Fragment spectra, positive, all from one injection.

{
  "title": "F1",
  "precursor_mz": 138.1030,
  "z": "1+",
  "data": [[138.103, 100, "C7H12N3+ precursor"], [123.079, 2], [121.076, 22, "C7H9N2+ (loss of NH3)"], [120.055, 2], [113.964, 2], [111.092, 5, "C6H11N2+ (loss of HCN)"], [111.056, 6], [110.071, 2], [109.076, 2], [98.084, 2], [98.071, 2], [98.048, 2], [97.076, 33, "C5H9N2+ (loss of C2H3N)"], [97.053, 2], [97.040, 6], [96.081, 4, "C6H10N+ (loss of CH2N2)"], [96.068, 2], [96.056, 12, "C4H6N3+ (loss of C3H6)"], [95.061, 21, "C5H7N2+ (loss of C2H5N)"], [94.065, 6, "C6H8N+ (loss of CH4N2)"], [83.061, 9, "C4H7N2+ (loss of C3H5N)"], [82.065, 7, "C5H8N+ (loss of C2H4N2)"], [81.045, 5, "C4H5N2+ (loss of C3H7N)"], [80.050, 7, "C5H6N+ (loss of C2H6N2)"], [80.037, 3], [79.054, 2], [72.937, 2], [70.065, 9, "C4H8N+ (loss of C3H4N2)"], [70.029, 5], [69.045, 6, "C3H5N2+ (loss of C4H7N)"], [68.050, 7, "C4H6N+ (loss of C3H6N2)"], [58.065, 4, "C3H8N+ (loss of C4H4N2)"], [56.943, 2], [56.050, 77, "C3H6N+ (loss of C4H6N2)"], [55.029, 2], [54.034, 4, "C3H4N+ (loss of C4H8N2)"]]
}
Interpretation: The ion is C7H12N3+. Observed at 9.2 min.

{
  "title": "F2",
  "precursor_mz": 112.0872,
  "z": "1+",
  "data": [[112.087, 100, "C5H10N3+ precursor"], [97.076, 1], [97.064, 1], [95.061, 8, "C5H7N2+ (loss of NH3)"], [95.024, 1], [85.076, 8, "C4H9N2+ (loss of HCN)"], [84.056, 1], [83.061, 5, "C4H7N2+ (loss of CH3N)"], [81.045, 1, "C4H5N2+ (loss of CH5N)"], [71.061, 15, "C3H7N2+ (loss of C2H3N)"], [70.065, 14, "C4H8N+ (loss of CH2N2)"], [69.070, 1], [69.045, 1, "C3H5N2+ (loss of C2H5N)"], [68.050, 3, "C4H6N+ (loss of CH4N2)"], [59.061, 2, "C2H7N2+ (loss of C3H3N)"], [58.065, 1, "C3H8N+ (loss of C2H2N2)"], [56.050, 3, "C3H6N+ (loss of C2H4N2)"], [54.034, 3, "C3H4N+ (loss of C2H6N2)"]]
}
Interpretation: The ion is C5H10N3+. Observed at 9.2 min.

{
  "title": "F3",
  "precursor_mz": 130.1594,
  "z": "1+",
  "data": [[130.159, 100, "C8H20N+ precursor"], [113.964, 2], [113.107, 4], [113.100, 1], [113.079, 1], [113.071, 10], [112.087, 2], [112.076, 1], [112.050, 5], [88.112, 48, "C5H14N+ (loss of C3H6)"], [87.092, 5], [87.004, 6], [86.096, 3, "C5H12N+ (loss of C3H8)"], [86.060, 1], [85.076, 13], [84.081, 7], [84.045, 1], [77.999, 2], [74.097, 10, "C4H12N+ (loss of C4H8)"], [74.024, 11], [72.081, 32, "C4H10N+ (loss of C4H10)"], [72.044, 4], [71.060, 1], [70.065, 3], [59.061, 7], [57.070, 10, "C4H9+ (loss of C4H11N)"], [55.055, 3, "C4H7+ (loss of C4H13N)"]]
}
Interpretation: The ion is C8H20N+. Likely class: Organonitrogen compounds. Observed at 9.2 min.

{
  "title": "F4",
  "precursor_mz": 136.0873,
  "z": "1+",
  "data": [[136.087, 100, "C7H10N3+ precursor"], [119.061, 6, "C7H7N2+ (loss of NH3)"], [119.049, 2], [119.035, 7], [118.065, 4], [110.072, 3, "C5H8N3+ (loss of C2H2)"], [109.076, 41, "C6H9N2+ (loss of HCN)"], [108.056, 3, "C5H6N3+ (loss of C2H4)"], [107.060, 2, "C6H7N2+ (loss of CH3N)"], [96.068, 21], [96.056, 6, "C4H6N3+ (loss of C3H4)"], [95.061, 51, "C5H7N2+ (loss of C2H3N)"], [94.065, 2], [94.040, 3, "C4H4N3+ (loss of C3H6)"], [92.861, 2], [91.054, 11], [83.061, 4, "C4H7N2+ (loss of C3H3N)"], [81.045, 4, "C4H5N2+ (loss of C3H5N)"], [69.045, 3, "C3H5N2+ (loss of C4H5N)"], [68.050, 18, "C4H6N+ (loss of C3H4N2)"], [56.050, 2], [55.029, 3, "C2H3N2+ (loss of C5H7N)"], [54.034, 7, "C3H4N+ (loss of C4H6N2)"]]
}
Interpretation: The ion is C7H10N3+. Observed at 9.2 min.

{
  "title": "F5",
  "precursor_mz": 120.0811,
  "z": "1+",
  "data": [[120.081, 100, "C8H10N+ precursor"], [103.054, 28, "C8H7+ (loss of NH3)"], [93.070, 9, "C7H9+ (loss of HCN)"], [93.045, 4], [91.054, 3, "C7H7+ (loss of CH3N)"], [81.045, 2], [80.037, 12], [79.029, 14], [74.060, 1], [66.034, 1, "C4H4N+ (loss of C4H6)"], [52.019, 8, "C3H2N+ (loss of C5H8)"]]
}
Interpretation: The ion is C8H10N+. Observed at 9.2 min.

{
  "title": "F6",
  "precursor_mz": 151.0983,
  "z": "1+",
  "data": [[151.098, 44, "C7H11N4+ precursor"], [134.072, 7, "C7H8N3+ (loss of NH3)"], [124.087, 10, "C6H10N3+ (loss of HCN)"], [122.072, 2], [111.079, 100], [110.072, 44, "C5H8N3+ (loss of C2H3N)"], [109.076, 5, "C6H9N2+ (loss of CH2N2)"], [96.056, 5, "C4H6N3+ (loss of C3H5N)"], [95.060, 3], [93.045, 8, "C5H5N2+ (loss of C2H6N2)"], [83.060, 9, "C4H7N2+ (loss of C3H4N2)"], [82.065, 4, "C5H8N+ (loss of C2H3N3)"], [81.045, 3], [69.045, 9, "C3H5N2+ (loss of C4H6N2)"], [68.050, 8, "C4H6N+ (loss of C3H5N3)"], [67.029, 3], [66.034, 2], [56.050, 3]]
}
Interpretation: The ion is C7H11N4+. Observed at 9.2 min.

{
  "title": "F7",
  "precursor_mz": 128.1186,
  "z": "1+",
  "data": [[128.118, 13, "C6H14N3+ precursor"], [111.092, 100, "C6H11N2+ (loss of NH3)"], [86.060, 2], [85.076, 33, "C4H9N2+ (loss of C2H5N)"], [70.065, 69, "C4H8N+ (loss of C2H6N2)"], [59.061, 8, "C2H7N2+ (loss of C4H7N)"], [58.065, 2]]
}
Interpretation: C6H14N3+; most likely C6H13N3 as [M+H]+. No structure assigned. Observed at 9.2 min.
Ranked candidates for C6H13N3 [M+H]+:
- 2-(2-methyl-4,5-dihydroimidazol-1-yl)ethanamine, CC1=NCCN1CCN: 0.23
- (2-methyl-1,4,5,6-tetrahydropyrimidin-6-yl)methanamine, CC1=NCCC(CN)N1: 0.06
- 2,6-dimethyl-1,4,5,6-tetrahydropyrimidin-4-amine, CC1=NC(N)CC(C)N1: 0.04
- none of these: 0.67

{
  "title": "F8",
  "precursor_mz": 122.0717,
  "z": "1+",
  "data": [[122.072, 100, "C6H8N3+ precursor"], [105.070, 11], [105.045, 3, "C6H5N2+ (loss of NH3)"], [104.071, 6], [95.061, 8, "C5H7N2+ (loss of HCN)"], [82.053, 8], [82.048, 1], [81.045, 35, "C4H5N2+ (loss of C2H3N)"], [80.050, 1], [68.050, 2, "C4H6N+ (loss of C2H2N2)"], [64.018, 1], [57.034, 2], [56.050, 4, "C3H6N+ (loss of C3H2N2)"], [54.034, 13, "C3H4N+ (loss of C3H4N2)"]]
}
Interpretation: The ion is C6H8N3+. Observed at 9.2 min.

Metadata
Organism: Mus musculus
MS platform: Q Exactive
Title: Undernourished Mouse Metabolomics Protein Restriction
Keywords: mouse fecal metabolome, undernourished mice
